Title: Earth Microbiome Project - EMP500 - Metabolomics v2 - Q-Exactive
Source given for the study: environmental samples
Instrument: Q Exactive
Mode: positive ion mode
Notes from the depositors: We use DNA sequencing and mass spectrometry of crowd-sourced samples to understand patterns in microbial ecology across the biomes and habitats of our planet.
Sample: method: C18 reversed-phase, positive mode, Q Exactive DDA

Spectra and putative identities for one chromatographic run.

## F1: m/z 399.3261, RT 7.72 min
strong [10-100%]: 81.0702 [C6H9+]	95.0856 [C7H11+]	109.1012 [C8H13+]	121.1014	135.1167 [C10H15+]	147.1168 [C11H15+]	161.1324 [C12H17+]	257.2271 [C19H29+ (C8H14O2 lost)]	263.1996	399.3249 [C27H43O2+ precursor]
ID: C27H43O2+; most likely C27H46O4 as [M+H-2H2O]+. No structure assigned. Likely class: Steroids and steroid derivatives. Estimated probability 0.74.
Chance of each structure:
- 3beta,7beta-Dihydroxy-5beta-cholestan-26-oic acid, CC(CCCC(C)C1CCC2C3C(O)CC4CC(O)CCC4(C)C3CCC12C)C(=O)O as [M+H-2H2O]+ (0.21)
- 3-hydroxy-5-cholestenoic acid, CC(CCCC(C)C1CCC2C3CC=C4CC(O)CCC4(C)C3CCC12C)C(=O)O as [M+H-H2O]+ (0.20)
- something else (0.59)

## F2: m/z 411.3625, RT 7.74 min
strong [10-100%]: 95.0856 [C7H11+]	107.0857 [C8H11+]	109.1013 [C8H13+]	121.1014	135.1169 [C10H15+]	149.1327 [C11H17+]	163.1483 [C12H19+]	189.1637 [C14H21+]	203.1797 [C15H23+]	411.3640 [C29H47O+ precursor]
ID: The ion is C29H47O+. Likely class: Prenol lipids. Estimated probability 1.00.

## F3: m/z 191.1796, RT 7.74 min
strong [10-100%]: 69.0703 [C5H9+ (C9H14 lost)]	93.0701 [C7H9+ (C7H14 lost)]	95.0856 [C7H11+ (C7H12 lost)]	107.0856 [C8H11+ (C6H12 lost)]	109.1013 [C8H13+ (C6H10 lost)]	121.1013	135.1168 [C10H15+ (C4H8 lost)]	191.1796 [C14H23+ precursor] | weak [0-10%]: 83.0857 [C6H11+ (C8H12 lost)]	149.1326 [C11H17+ (C3H6 lost)]
ID: The ion is C14H23+. Estimated probability 1.00.

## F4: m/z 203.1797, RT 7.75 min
strong [10-100%]: 95.0854 [C7H11+ (C8H12 lost)]	105.0698 [C8H9+ (C7H14 lost)]	107.0854 [C8H11+ (C7H12 lost)]	109.1013 [C8H13+ (C7H10 lost)]	119.0854 [C9H11+ (C6H12 lost)]	121.1012	133.1013 [C10H13+ (C5H10 lost)]	147.1171 [C11H15+ (C4H8 lost)]	161.1326 [C12H17+ (C3H6 lost)]	203.1796 [C15H23+ precursor]
ID: The ion is C15H23+. Estimated probability 1.00.

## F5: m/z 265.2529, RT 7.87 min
strong [10-100%]: 67.0546 [C5H7+ (C13H26O lost)]	69.0703 [C5H9+ (C13H24O lost)]	81.0701 [C6H9+ (C12H24O lost)]	83.0857 [C6H11+ (C12H22O lost)]	95.0857 [C7H11+ (C11H22O lost)]	97.1013 [C7H13+ (C11H20O lost)]	121.1014	135.1170 [C10H15+ (C8H18O lost)]	247.2425 [C18H31+ (H2O lost)]	265.2529 [C18H33O+ precursor]
ID: The ion is C18H33O+. Likely class: Fatty Acyls. Estimated probability 1.00.

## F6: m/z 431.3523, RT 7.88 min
strong [10-100%]: 69.0702 [C5H9+]	81.0700 [C6H9+]	121.1013	151.0756 [C9H11O2+]	165.0911 [C10H13O2+]	177.0909 [C11H13O2+]	191.1071 [C12H15O2+] | weak [0-10%]: 83.0857 [C6H11+]	95.0856 [C7H11+]	109.1012 [C8H13+]
ID: The ion is C28H47O3+. Likely class: Prenol lipids. Estimated probability 0.98.

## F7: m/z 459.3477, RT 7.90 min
strong [10-100%]: 81.0701 [C6H9+]	165.0911 [C10H13O2+]	205.1227 [C13H17O2+] | weak [0-10%]: 69.0703 [C5H9+]	95.0856 [C7H11+]	97.1012 [C7H13+]	149.0961 [C10H13O+]	177.0912 [C11H13O2+]	199.1115 [C14H15O+]	441.3356 [C29H45O3+ (H2O lost)]
ID: The ion is C29H47O4+. Likely class: Prenol lipids. Estimated probability 1.00.

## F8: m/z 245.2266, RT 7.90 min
strong [10-100%]: 81.0701 [C6H9+ (C12H20 lost)]	95.0856 [C7H11+ (C11H18 lost)]	105.0699 [C8H9+ (C10H20 lost)]	119.0856 [C9H11+ (C9H18 lost)]	121.1012	133.1012 [C10H13+ (C8H16 lost)]	147.1169 [C11H15+ (C7H14 lost)]	161.1325 [C12H17+ (C6H12 lost)]	175.1481 [C13H19+ (C5H10 lost)]	245.2265 [C18H29+ precursor]
ID: The ion is C18H29+. Possibly formed in the source. Estimated probability 1.00.

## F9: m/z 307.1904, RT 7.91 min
strong [10-100%]: 95.0492 [C6H7O+]	161.0963 [C11H13O+ (C7H14O3 lost)]	229.1591 [C16H21O+ (C2H6O3 lost)]	247.1693 [C16H23O2+ (C2H4O2 lost)]	307.1912 [C18H27O4+ precursor] | weak [0-10%]: 109.0649 [C7H9O+ (C11H18O3 lost)]	109.1012 [C8H13+ (C10H14O4 lost)]	125.0962 [C8H13O+ (C10H14O3 lost)]	183.1382 [C11H19O2+ (C7H8O2 lost)]	265.1801 [C16H25O3+ (C2H2O lost)]
ID: The ion is C18H27O4+. Estimated probability 0.98.

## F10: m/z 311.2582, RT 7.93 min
strong [10-100%]: 67.0546 [C5H7+]	69.0703 [C5H9+]	81.0701 [C6H9+]	95.0857 [C7H11+]	97.1013 [C7H13+]	107.0856 [C8H11+]	109.1013 [C8H13+]	125.0963 [C8H13O+ (C11H22O2 lost)]	135.1168 [C10H15+ (C9H20O3 lost)]	279.2321 [C18H31O2+ (CH4O lost)]
ID: The ion is C19H35O3+. Likely class: Fatty Acyls. Estimated probability 1.00.

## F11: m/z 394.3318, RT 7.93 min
strong [10-100%]: 86.0966 [C5H12N+]	132.1020 [C6H14NO2+]	326.2149 | weak [0-10%]: 69.0703 [C5H9+]	81.0701 [C6H9+]	95.0856 [C7H11+]	109.1013 [C8H13+]	348.3261 [C23H42NO+ (CH2O2 lost)]	394.3313 [C24H44NO3+ precursor]
ID: Lipid FA 18:2 amide of leucine (C24H43NO3, [M+H]+), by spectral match. Double-bond position and branching are not determined. Class: N-acyl amide.

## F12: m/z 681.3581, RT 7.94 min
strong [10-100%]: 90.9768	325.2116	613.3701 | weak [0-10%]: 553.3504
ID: Unknown.
